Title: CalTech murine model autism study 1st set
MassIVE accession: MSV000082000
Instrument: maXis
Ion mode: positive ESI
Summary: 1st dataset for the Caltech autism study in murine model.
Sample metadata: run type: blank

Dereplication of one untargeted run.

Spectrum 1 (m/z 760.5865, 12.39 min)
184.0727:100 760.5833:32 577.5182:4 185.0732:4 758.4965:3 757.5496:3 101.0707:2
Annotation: Level 3: PC 34:1 | C42H82NO8P | [M+H]+.
Assigned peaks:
m/z 184.0727 C5H15NO4P+
m/z 577.5182 C37H69O4+
m/z 760.5833 C42H83NO8P+ precursor

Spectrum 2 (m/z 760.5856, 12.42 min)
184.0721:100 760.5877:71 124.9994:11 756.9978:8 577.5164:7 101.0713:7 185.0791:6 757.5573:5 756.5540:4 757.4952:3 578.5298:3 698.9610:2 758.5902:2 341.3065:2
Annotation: Lipid: PC 34:1 (C42H82NO8P, [M+H]+).
Assigned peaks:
m/z 124.9994 C2H6O4P+
m/z 184.0721 C5H15NO4P+
m/z 185.0791 C9H13O4+
m/z 577.5164 C37H69O4+
m/z 760.5877 C42H83NO8P+ precursor

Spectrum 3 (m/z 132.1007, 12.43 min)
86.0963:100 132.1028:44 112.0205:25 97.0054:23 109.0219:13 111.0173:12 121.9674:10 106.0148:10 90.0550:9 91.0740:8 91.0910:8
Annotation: Likely formula C6H13NO2 ([M+H]+, ion C6H14NO2+). Estimated probability 0.98.
Chance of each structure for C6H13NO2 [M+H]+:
Leucine, CC(C)CC(N)C(=O)O 9%
Isoleucine, CCC(C)C(N)C(=O)O 8%
something else 83%
Assigned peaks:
m/z 86.0963 C5H12N+
m/z 90.0550 C3H8NO2+
m/z 91.0740 C4H11O2+
m/z 132.1028 C6H14NO2+ precursor

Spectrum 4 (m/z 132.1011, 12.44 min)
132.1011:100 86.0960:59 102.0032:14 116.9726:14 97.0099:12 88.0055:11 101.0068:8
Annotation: Likely formula C6H13NO2 ([M+H]+, ion C6H14NO2+). Estimated probability 0.95.
Chance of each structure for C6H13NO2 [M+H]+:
Leucine, CC(C)CC(N)C(=O)O 32%
Isoleucine, CCC(C)C(N)C(=O)O 4%
something else 64%
Assigned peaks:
m/z 86.0960 C5H12N+
m/z 132.1011 C6H14NO2+ precursor
